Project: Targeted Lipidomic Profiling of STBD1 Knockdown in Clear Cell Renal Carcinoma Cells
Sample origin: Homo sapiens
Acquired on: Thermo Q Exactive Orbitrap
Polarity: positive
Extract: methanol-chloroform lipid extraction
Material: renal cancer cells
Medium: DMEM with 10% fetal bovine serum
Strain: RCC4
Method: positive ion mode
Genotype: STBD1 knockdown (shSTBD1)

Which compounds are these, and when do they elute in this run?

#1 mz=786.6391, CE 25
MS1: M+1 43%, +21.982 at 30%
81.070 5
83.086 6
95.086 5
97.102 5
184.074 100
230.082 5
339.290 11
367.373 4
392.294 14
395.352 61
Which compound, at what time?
Composition C45H89NO7P+; not identified further. (p = 0.95). RT 13.61 min.
Fragment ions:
- 392.294 C20H43NO4P+
- 230.082 C13H12NO3+
- 184.074 C5H15NO4P+
- 97.102 C7H13+
- 95.086 C7H11+
- 83.086 C6H11+
- 81.070 C6H9+

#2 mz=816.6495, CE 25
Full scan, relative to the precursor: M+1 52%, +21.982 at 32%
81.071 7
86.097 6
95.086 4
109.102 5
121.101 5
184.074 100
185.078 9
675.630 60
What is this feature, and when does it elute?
Precursor ion composition C46H91NO8P+; no structure assigned. RT 13.58 min.
Fragment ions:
- 184.074 C5H15NO4P+
- 121.101 C9H13+
- 109.102 C8H13+
- 95.086 C7H11+
- 86.097 C5H12N+
- 81.071 C6H9+

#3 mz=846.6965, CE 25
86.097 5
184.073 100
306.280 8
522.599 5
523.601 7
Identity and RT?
[M+H]+ of PC 40:0, C48H96NO8P. (p = 0.92). RT 13.81 min.
Fragment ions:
- 522.599 C36H76N+
- 306.280 C20H36NO+
- 184.073 C5H15NO4P+
- 86.097 C5H12N+

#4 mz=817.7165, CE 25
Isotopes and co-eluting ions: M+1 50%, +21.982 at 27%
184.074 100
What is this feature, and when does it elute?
Level 3: SM 42:0;O2 | C47H97N2O6P | [M+H]+. RT 13.17 min.
Fragment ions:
- 184.074 C5H15NO4P+

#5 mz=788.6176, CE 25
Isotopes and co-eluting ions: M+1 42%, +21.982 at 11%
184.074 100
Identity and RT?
[M+H]+ of PC 36:1, C44H86NO8P (rule-based lipid annotation). RT 13.05 min.
Fragment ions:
- 184.074 C5H15NO4P+

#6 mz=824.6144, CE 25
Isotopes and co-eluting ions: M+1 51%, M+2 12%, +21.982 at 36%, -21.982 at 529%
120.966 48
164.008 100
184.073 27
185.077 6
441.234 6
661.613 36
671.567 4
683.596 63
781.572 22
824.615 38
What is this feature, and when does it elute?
Composition C45H88NNaO8P+; not identified further. (p = 0.97). RT 13.09 min.
Fragment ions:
- 824.615 C45H88NNaO8P+ precursor
- 683.596 C43H80NaO4+
- 661.613 C41H82NaO4+
- 164.008 C2H8NNaO4P+

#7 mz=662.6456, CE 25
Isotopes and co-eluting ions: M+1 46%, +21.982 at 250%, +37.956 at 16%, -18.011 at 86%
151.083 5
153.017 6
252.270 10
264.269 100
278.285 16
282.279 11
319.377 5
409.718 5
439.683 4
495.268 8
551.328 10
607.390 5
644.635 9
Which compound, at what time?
Cer 18:1;O2/25:1, C43H83NO3, [M+H]+; ceramide by its class-specific fragments. Double-bond positions are not determined. RT 13.47 min.
Fragment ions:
- 644.635 C43H82NO2+ (H2O lost)
- 278.285 C19H36N+
- 252.270 C17H34N+
